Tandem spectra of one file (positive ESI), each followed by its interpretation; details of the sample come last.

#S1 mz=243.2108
- ++++ (>60%): 243.211 [C18H27+ (precursor)]
- ++ (5-25%): 121.101 [C9H13+] / 131.086 [C10H11+] / 133.102 [C10H13+] / 145.101 [C11H13+] / 147.117 [C11H15+] / 159.117 [C12H15+] / 161.132 [C12H17+] / 173.133 [C13H17+] / 187.148 [C14H19+]
Assignment: Ion formula C18H27+; adduct and structure open. (p = 1.00). RT = 6.2 min

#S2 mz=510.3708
- ++++ (>60%): 142.027 [C2H9NO4P+]
- +++ (25-60%): 369.351
- ++ (5-25%): 81.070 [C6H9+] / 95.086 [C7H11+] / 109.102 [C8H13+] / 135.117 [C10H15+] / 147.117 [C11H15+] / 149.133 [C11H17+] / 161.133 [C12H17+] / 510.372 [C29H53NO4P+ (precursor)]
Assignment: C29H52NO4P, [M+H]+, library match (level 2). SMILES CC(C)CCCC(C)C1CCC2C3CC=C4CC(OP(=O)(O)OCCN)CCC4(C)C3CCC12C. RT = 6.2 min

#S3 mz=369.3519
- ++++ (>60%): 369.352 [C27H45+ (precursor)]
- +++ (25-60%): 81.071 [C6H9+] / 95.086 [C7H11+] / 109.102 [C8H13+] / 135.117 [C10H15+] / 147.117 [C11H15+] / 161.133 [C12H17+]
- ++ (5-25%): 83.086 [C6H11+] / 121.102 [C9H13+] / 305.143
Assignment: Ion formula C27H45+; adduct and structure open. (p = 1.00) Co-elutes with S2, which gives this ion as a fragment: possibly formed in the source. RT = 6.2 min

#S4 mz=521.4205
- ++++ (>60%): 69.071 [C5H9+] / 139.112 [C9H15O+]
- +++ (25-60%): 55.019 [C3H3O+] / 81.071 [C6H9+] / 95.086 [C7H11+] / 121.101 [C9H13+] / 347.295 [C23H39O2+]
- ++ (5-25%): 93.070 [C7H9+] / 133.101 [C10H13+] / 521.421 [C32H57O5+ (precursor)]
Assignment: Ion formula C32H57O5+; adduct and structure open. (p = 0.93). RT = 6.2 min

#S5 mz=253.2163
- ++++ (>60%): 81.071 [C6H9+] / 95.086 [C7H11+] / 109.102 [C8H13+]
- +++ (25-60%): 57.071 [C4H9+] / 67.055 [C5H7+] / 69.071 [C5H9+] / 71.086 [C5H11+] / 97.102 [C7H13+] / 123.117 [C9H15+] / 141.127 [C9H17O+]
Assignment: Ion formula C16H29O2+; adduct and structure open. (p = 1.00). RT = 6.2 min

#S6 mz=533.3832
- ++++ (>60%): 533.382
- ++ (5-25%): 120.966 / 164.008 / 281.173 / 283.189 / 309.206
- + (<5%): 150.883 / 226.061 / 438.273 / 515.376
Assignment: No annotation. RT = 6.3 min

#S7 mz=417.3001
- ++++ (>60%): 165.091 [C10H13O2+]
- ++ (5-25%): 81.071 [C6H9+] / 95.086 [C7H11+] / 109.102 [C8H13+] / 149.096 [C10H13O+] / 177.092 [C11H13O2+] / 191.107 [C12H15O2+] / 205.123 [C13H17O2+] / 399.288 / 417.299 [C26H41O4+ (precursor)]
Assignment: Ion formula C26H41O4+; adduct and structure open. (p = 1.00). RT = 6.3 min

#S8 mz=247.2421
- ++++ (>60%): 121.101 [C9H13+] / 247.242 [C18H31+ (precursor)]
- +++ (25-60%): 81.071 [C6H9+] / 93.070 [C7H9+] / 95.086 [C7H11+] / 107.086 [C8H11+] / 135.117 [C10H15+] / 149.133 [C11H17+]
- ++ (5-25%): 109.102 [C8H13+] / 163.148 [C12H19+]
Assignment: Ion formula C18H31+; adduct and structure open. (p = 1.00). RT = 6.5 min

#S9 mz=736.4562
- ++++ (>60%): 165.091 [C10H13O2+] / 179.049 [C5H11N2O3S+] / 308.091 [C10H18N3O6S+]
- +++ (25-60%): 76.022 [C2H6NS+] / 162.022 [C5H8NO3S+] / 233.058
- ++ (5-25%): 116.017 [C4H6NOS+] / 130.050 [C5H8NO3+] / 144.011 [C5H6NO2S+] / 309.218 [C17H29N2O3+]
Assignment: C39H66N3O8S+; most likely C39H65N3O8S as [M+H]+. No structure assigned. (p = 0.95). RT = 6.5 min

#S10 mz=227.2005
- ++++ (>60%): 69.071 [C5H9+] / 97.102 [C7H13+] / 177.164 [C13H21+]
- +++ (25-60%): 81.071 [C6H9+] / 83.086 [C6H11+] / 95.086 [C7H11+] / 107.086 [C8H11+] / 121.101 [C9H13+] / 135.117 / 195.175 [C13H23O+]
Assignment: Ion formula C14H27O2+; adduct and structure open. (p = 1.00). RT = 6.5 min

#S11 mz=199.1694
- ++++ (>60%): 83.086 [C6H11+] / 149.133 [C11H17+]
- +++ (25-60%): 69.071 [C5H9+] / 93.070 [C7H9+] / 97.065 [C6H9O+] / 107.086 [C8H11+] / 167.143 [C11H19O+]
- ++ (5-25%): 81.071 [C6H9+] / 111.081 [C7H11O+] / 121.102 [C9H13+]
Assignment: Ion formula C12H23O2+; adduct and structure open. (p = 1.00). RT = 6.5 min

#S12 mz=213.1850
- ++++ (>60%): 83.086 [C6H11+] / 163.148 [C12H19+]
- +++ (25-60%): 69.071 [C5H9+] / 81.071 [C6H9+] / 95.086 [C7H11+] / 97.102 [C7H13+] / 107.086 [C8H11+] / 121.101 / 181.159 [C12H21O+]
- ++ (5-25%): 55.055 [C4H7+]
Assignment: Ion formula C13H25O2+; adduct and structure open. (p = 1.00). RT = 6.5 min.
Possible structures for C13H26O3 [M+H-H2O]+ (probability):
methyl 5-hydroxydodecanoate, CCCCCCCC(O)CCCC(=O)OC 0.07
methyl 10-hydroxydodecanoate, CCC(O)CCCCCCCCC(=O)OC 0.05
methyl 4-hydroxydodecanoate, CCCCCCCCC(O)CCC(=O)OC 0.03
other 0.85

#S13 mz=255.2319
- ++++ (>60%): 69.071 [C5H9+] / 83.086 [C6H11+] / 205.195 [C15H25+] / 223.206 [C15H27O+]
- +++ (25-60%): 81.071 [C6H9+] / 95.086 [C7H11+] / 97.102 [C7H13+] / 121.102 [C9H13+] / 135.117 [C10H15+] / 149.133
Assignment: C16H31O2+; most likely C16H30O2 as [M+H]+. No structure assigned. Class: Fatty Acyls. (p = 0.70). RT = 6.5 min.
Possible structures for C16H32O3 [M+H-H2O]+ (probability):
methyl 10-hydroxypentadecanoate, CCCCCC(O)CCCCCCCCC(=O)OC 0.06
methyl 8-hydroxypentadecanoate, CCCCCCCC(O)CCCCCCC(=O)OC 0.05
methyl 7-hydroxypentadecanoate, CCCCCCCCC(O)CCCCCC(=O)OC 0.05
methyl 9-hydroxypentadecanoate, CCCCCCC(O)CCCCCCCC(=O)OC 0.05
other 0.79

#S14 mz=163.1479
- ++++ (>60%): 163.148 [C12H19+ (precursor)]
- +++ (25-60%): 81.071 [C6H9+] / 93.070 [C7H9+] / 95.086 [C7H11+] / 107.086 [C8H11+] / 121.102 [C9H13+]
- ++ (5-25%): 79.055 [C6H7+] / 112.967 / 113.964 / 135.117 [C10H15+]
Assignment: Ion formula C12H19+; adduct and structure open. (p = 0.99). RT = 6.5 min

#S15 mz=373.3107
- ++++ (>60%): 81.071 [C6H9+] / 95.086 [C7H11+] / 121.102 [C9H13+] / 135.117 [C10H15+] / 149.133 [C11H17+] / 373.311 [C25H41O2+ (precursor)]
- +++ (25-60%): 107.086 [C8H11+] / 109.101 [C8H13+] / 163.148 [C12H19+] / 209.153 [C13H21O2+]
Assignment: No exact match. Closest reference: Lithocholic acid, CC(CCC(=O)O)C1CCC2C3CCC4CC(O)CCC4(C)C3CCC12C ([M+H-H2O]+ 359.2945), shifted by +14.0157 (+CH2). Ion formula C25H41O2+. Most simply one more CH2 (methylated form or homolog), position undetermined. Treat the relationship as a lead only. RT = 6.6 min

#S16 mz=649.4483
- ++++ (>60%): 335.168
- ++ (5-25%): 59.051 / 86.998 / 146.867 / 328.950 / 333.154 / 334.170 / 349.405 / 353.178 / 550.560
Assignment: Not annotated. RT = 6.6 min

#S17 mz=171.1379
- ++++ (>60%): 69.071 [C5H9+] / 139.112 [C9H15O+]
- +++ (25-60%): 81.071 [C6H9+] / 93.070 [C7H9+] / 97.065 [C6H9O+] / 97.102 [C7H13+] / 111.117 [C8H15+] / 121.101 [C9H13+]
- ++ (5-25%): 55.055 [C4H7+] / 89.072
Assignment: Ion formula C10H19O2+; adduct and structure open. (p = 1.00). RT = 6.6 min

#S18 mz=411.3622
- ++++ (>60%): 95.086 [C7H11+] / 109.102 [C8H13+] / 411.363 [C29H47O+ (precursor)]
- +++ (25-60%): 81.071 [C6H9+] / 107.086 [C8H11+] / 121.101 [C9H13+] / 135.117 [C10H15+] / 149.133 [C11H17+] / 177.164 [C13H21+] / 203.180 [C15H23+]
Assignment: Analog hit: 24(S)-hydroxycholesterol | CC(C)C(O)CCC(C)C1CCC2C3CC=C4CC(O)CCC4(C)C3CCC12C | [M+H-H2O]+ | delta +26.0157 | +C2H2. That gives C29H47O+. Most simply C2H2 more (two carbons and a double bond), position undetermined. Treat the relationship as a lead only. RT = 6.6 min

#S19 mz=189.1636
- ++++ (>60%): 189.164 [C14H21+ (precursor)]
- +++ (25-60%): 119.086 [C9H11+] / 133.102 [C10H13+] / 147.117 [C11H15+]
- ++ (5-25%): 95.086 [C7H11+] / 105.070 [C8H9+] / 107.086 [C8H11+] / 148.088 / 161.133 [C12H17+] / 172.088
Assignment: Ion formula C14H21+; adduct and structure open. (p = 1.00). RT = 6.6 min.
Possible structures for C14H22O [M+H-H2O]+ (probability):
C=C(C)C1CCC2(C)CCC(O)C=C2C1 0.09
CC1=CC2(C=CC(C)O2)C(C(C)C)CC1 0.03
7,7-dimethyl-6-methylidenetricyclo[6.2.1.01,5]undecan-3-ol, C=C1C2CC(O)CC23CCC(C3)C1(C)C 0.03
other 0.85

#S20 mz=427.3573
- ++++ (>60%): 165.091 [C10H13O2+]
- +++ (25-60%): 69.071 [C5H9+]
- ++ (5-25%): 83.086 [C6H11+] / 97.102 [C7H13+] / 149.096 [C10H13O+] / 163.112 [C11H15O+] / 177.091 [C11H13O2+] / 191.107 [C12H15O2+] / 205.123 [C13H17O2+] / 427.357 [C29H47O2+ (precursor)]
Assignment: Ion formula C29H47O2+; adduct and structure open. Class: Prenol lipids. (p = 0.99). RT = 6.6 min

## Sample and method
Sample origin: Homo sapiens
Mass spectrometer: Q Exactive
Material: feces
Method: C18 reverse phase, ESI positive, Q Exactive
Clinical group: rheumatoid arthritis
Treatment: anti-inflammatory diet
Time: visit T1
Extract: methanol-water (1:1)
Dataset: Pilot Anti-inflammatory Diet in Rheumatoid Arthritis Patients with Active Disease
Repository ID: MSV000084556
